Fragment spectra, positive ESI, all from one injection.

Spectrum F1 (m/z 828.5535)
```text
(86.0967, 5) [C5H12N+]
(104.1073, 5) [C5H14NO+]
(125.0003, 6)
(146.9822, 9) [C2H5NaO4P+]
(184.0736, 100)
(185.0760, 6)
(305.9841, 13)
(645.4885, 12)
(646.4880, 5)
(769.4758, 3)
(808.5863, 22)
(809.5887, 9)
(810.6037, 12)
(811.6022, 7)
(825.4820, 9)
(826.4807, 10)
(826.5991, 5)
(828.5521, 26) [precursor]
```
The ion is C46H80NNaO8P+. Likely class: Glycerophospholipids. This ion alone may not settle the call. Confidence 0.95. It comes off at 12.9 min.

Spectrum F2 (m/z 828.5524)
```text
(86.0960, 4)
(125.0012, 8)
(146.9822, 10) [C2H5NaO4P+]
(184.0742, 100)
(185.0780, 7)
(305.9811, 14)
(306.9827, 6)
(645.4913, 6) [C43H65O4+ loss of C3H15NNaO4P]
(808.5878, 15)
(809.5888, 7)
(810.5948, 13)
(811.6079, 4)
(825.4839, 11)
(826.4746, 7)
(826.5912, 5)
(828.5492, 23) [precursor]
```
The ion is C46H80NNaO8P+. Likely class: Glycerophospholipids. This ion alone may not settle the call. Confidence 0.95. It comes off at 12.9 min.

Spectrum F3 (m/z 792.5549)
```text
(125.0009, 7) [C2H6O4P+]
(184.0736, 100) [C5H15NO4P+]
(185.0779, 6)
(649.5167, 9) [C36H74O7P+ loss of C9H5NO]
(650.5158, 4)
(725.5601, 4)
(789.5156, 3)
(790.5291, 3)
(790.5730, 4)
(792.5542, 28) [precursor]
```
The ion is C45H79NO8P+. Likely class: Glycerophospholipids. Confidence 0.96. It comes off at 13.0 min.

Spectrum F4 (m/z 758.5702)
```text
(120.9651, 8)
(125.0002, 7) [C2H6O4P+]
(164.0105, 7) [C4H7NO4P+]
(184.0736, 100) [C5H15NO4P+]
(185.0802, 5)
(621.4913, 5) [C41H65O4+ loss of CH16NO4P]
(622.4898, 4)
(756.5589, 16)
(758.5683, 16) [precursor]
```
Lipid: PC 34:2 (C42H80NO8P, [M+H]+). It comes off at 13.0 min.

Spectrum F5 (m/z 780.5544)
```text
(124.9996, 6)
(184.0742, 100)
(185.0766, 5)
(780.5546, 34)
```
The ion is C42H80NNaO8P+. Likely class: Glycerophospholipids. This ion alone may not settle the call. Confidence 0.98. It comes off at 13.0 min.

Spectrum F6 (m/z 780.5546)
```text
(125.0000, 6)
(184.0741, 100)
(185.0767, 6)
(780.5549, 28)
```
The ion is C42H80NNaO8P+. Likely class: Glycerophospholipids. This ion alone may not settle the call. Confidence 0.95. It comes off at 13.0 min.

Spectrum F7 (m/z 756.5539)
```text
(125.0011, 5) [C2H6O4P+]
(184.0738, 100) [C5H15NO4P+]
(185.0764, 7)
(753.5276, 4)
(756.5577, 29) [precursor]
```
PC 34:3, C42H78NO8P, [M+H]+; phosphatidylcholine by its class-specific fragments. Only the total of carbons and double bonds is known. It comes off at 13.0 min.

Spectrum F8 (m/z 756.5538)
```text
(125.0007, 6) [C2H6O4P+]
(184.0739, 100) [C5H15NO4P+]
(185.0787, 5)
(753.5212, 3)
(756.5557, 27) [precursor]
```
Lipid: PC 34:3 (C42H78NO8P, [M+H]+). It comes off at 13.0 min.

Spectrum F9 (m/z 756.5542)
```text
(125.0005, 5) [C2H6O4P+]
(184.0742, 100) [C5H15NO4P+]
(185.0774, 6)
(756.5547, 33) [precursor]
```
Ion C42H79NO8P+, likely [M+H]+ of C42H78NO8P; structure open. Likely class: Glycerophospholipids. Confidence 0.98. It comes off at 13.1 min.

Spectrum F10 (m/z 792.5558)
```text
(184.0746, 100) [C5H15NO4P+]
(185.0753, 6)
(649.4966, 4)
(651.5325, 16)
(652.5413, 5)
(655.5108, 4)
(790.5538, 6)
(792.5528, 24) [precursor]
```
The ion is C45H79NO8P+. Likely class: Glycerophospholipids. Confidence 0.95. It comes off at 13.1 min.

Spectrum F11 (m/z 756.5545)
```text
(125.0000, 6) [C2H6O4P+]
(184.0741, 100) [C5H15NO4P+]
(185.0777, 7)
(756.5549, 34) [precursor]
```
Fragments are those of a phosphatidylcholine. Mass fits PC 34:3, C42H78NO8P, as [M+H]+. It comes off at 13.1 min.

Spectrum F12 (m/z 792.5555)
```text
(86.0967, 7) [C5H12N+]
(117.0709, 8) [C9H9+]
(124.9406, 4)
(135.1178, 9) [C10H15+]
(144.0938, 5)
(146.9833, 10)
(164.0113, 5) [C4H7NO4P+]
(166.1334, 5)
(173.1333, 6) [C13H17+]
(184.0435, 7)
(184.0732, 100) [C5H15NO4P+]
(185.0792, 8)
(203.1820, 4)
(281.9916, 4)
(320.9363, 4)
(407.3318, 5)
(427.0010, 5)
(487.2198, 5)
(488.4837, 5) [C33H62NO+]
(493.1932, 5)
(542.4937, 5) [C36H64NO2+]
(649.5284, 10)
(650.5141, 4)
(650.5590, 6)
(651.5370, 24) [C43H71O4+ loss of C2H8NO4P]
(652.5266, 11)
(725.5602, 7)
(726.5502, 6)
(757.5483, 4)
(788.5198, 12)
(789.4847, 5)
(789.5254, 11)
(789.6061, 5)
(790.5223, 14)
(790.5876, 5)
(792.5492, 43) [precursor]
```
The ion is C45H79NO8P+. Likely class: Glycerophospholipids. Confidence 0.98. It comes off at 13.2 min.

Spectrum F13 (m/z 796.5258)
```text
(119.0821, 5)
(120.9674, 20)
(121.1007, 12) [C9H13+]
(146.9808, 7)
(164.0105, 14)
(165.0250, 5)
(182.0189, 5) [C2H10NNaO5P+]
(184.0739, 100)
(185.0739, 6)
(193.1121, 5)
(384.7561, 6)
(425.2427, 7)
(443.2484, 8)
(487.2242, 12)
(492.3444, 5)
(597.4917, 5)
(619.4805, 16)
(628.4258, 6)
(651.5344, 24)
(652.5336, 12) [C42H70NO4+ loss of C3H6NaO3P]
(653.5474, 6)
(654.5477, 6)
(655.5123, 12) [C41H70NO3P+•]
(666.4690, 7)
(719.2608, 5)
(725.5579, 7)
(726.5776, 5)
(727.5612, 7)
(753.4991, 10)
(754.4835, 6) [C42H70NNaO7P+ loss of C3H6]
(779.5310, 6)
(792.5568, 17)
(793.5651, 20)
(794.3853, 5)
(794.5661, 8)
(796.5255, 75) [precursor]
```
The ion is C45H76NNaO7P+. Likely class: Glycerophospholipids. This ion alone may not settle the call. Confidence 0.91. It comes off at 13.2 min.

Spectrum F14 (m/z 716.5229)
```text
(81.0680, 4)
(95.0840, 5)
(104.1082, 3)
(109.1023, 5) [C8H13+]
(121.1004, 4)
(184.0721, 7)
(239.2366, 8) [C16H31O+]
(263.2389, 4)
(282.2776, 3)
(497.2879, 7)
(575.5045, 100) [C37H67O4+ loss of C2H8NO4P]
(576.5048, 42)
(577.5048, 7)
(716.5214, 21) [precursor]
```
The ion is C39H75NO8P+. Likely class: Glycerophospholipids. Confidence 1.00. It comes off at 13.2 min.

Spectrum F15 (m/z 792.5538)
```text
(80.0588, 5)
(81.0705, 6) [C6H9+]
(83.0862, 6) [C6H11+]
(86.0994, 9)
(93.0687, 6)
(101.0728, 8)
(119.0859, 9) [C9H11+]
(120.9694, 10) [C2H2O4P+]
(121.1018, 11) [C9H13+]
(131.0832, 10)
(145.9966, 7)
(146.9802, 6)
(149.1300, 6)
(164.0077, 9)
(184.0456, 6)
(184.0736, 100) [C5H15NO4P+]
(185.0757, 10)
(209.9338, 5)
(257.9997, 7)
(295.8981, 5)
(459.2507, 6) [C23H40O7P+]
(487.2287, 6)
(542.4857, 7)
(596.4946, 6)
(647.4965, 13)
(649.5188, 15)
(651.5333, 41)
(652.5432, 15) [C39H75NO4P+ loss of C6H4O4]
(655.5007, 13)
(665.5262, 5) [C40H74O5P+ loss of C5H5NO3]
(788.5303, 8)
(789.5317, 21)
(789.5862, 9)
(790.5311, 9)
(790.5731, 12)
(792.5533, 26) [precursor]
```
The ion is C45H79NO8P+. Likely class: Glycerophospholipids. Confidence 0.94. It comes off at 13.2 min.

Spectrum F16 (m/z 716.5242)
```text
(95.0880, 3)
(184.0770, 11) [C12H10NO+]
(306.2791, 4)
(575.5037, 100) [C37H67O4+ loss of C2H8NO4P]
(576.5093, 40)
(577.5079, 8)
(716.5211, 15) [precursor]
```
The ion is C39H75NO8P+. Likely class: Glycerophospholipids. Confidence 1.00. It comes off at 13.2 min.

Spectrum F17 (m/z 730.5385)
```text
(86.0967, 3)
(125.0004, 3)
(184.0739, 100) [C5H15NO4P+]
(185.0769, 7)
(727.5604, 4)
(730.5396, 43) [precursor]
```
Lipid: PC 32:2 (C40H76NO8P, [M+H]+). It comes off at 13.3 min.

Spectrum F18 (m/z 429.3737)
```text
(83.0851, 6) [C6H11+]
(85.1012, 6) [C6H13+]
(99.1170, 2) [C7H15+]
(109.1024, 4) [C8H13+]
(129.0699, 4) [C10H9+]
(133.0687, 3)
(135.0805, 2) [C9H11O+]
(137.0616, 4)
(161.1380, 3)
(163.1102, 10)
(165.0922, 52) [C10H13O2+]
(166.0969, 8)
(167.0583, 3)
(171.0155, 3)
(175.1158, 5)
(177.0893, 10)
(185.0090, 3)
(187.1149, 3)
(191.1063, 14) [C12H15O2+]
(192.1138, 4)
(201.1286, 7) [C14H17O+]
(205.1208, 5)
(215.0395, 3)
(215.1437, 3) [C15H19O+]
(219.1420, 5)
(219.1689, 3)
(224.0983, 3)
(228.9767, 3)
(231.0808, 3)
(295.1531, 3)
(307.0871, 3)
(385.3423, 4)
(387.2386, 3)
(411.3754, 3)
(427.1902, 3)
(429.3732, 100) [precursor]
```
The ion is C29H49O2+. Confidence 0.97. It comes off at 13.3 min.

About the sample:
Source: Homo sapiens
Acquired on: maXis 4G
Preparation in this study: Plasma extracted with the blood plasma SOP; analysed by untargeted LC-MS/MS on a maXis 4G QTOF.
Material: blood plasma
Clinical group: liver cirrhosis
Title: Nobel twin study blood plasma
Accession: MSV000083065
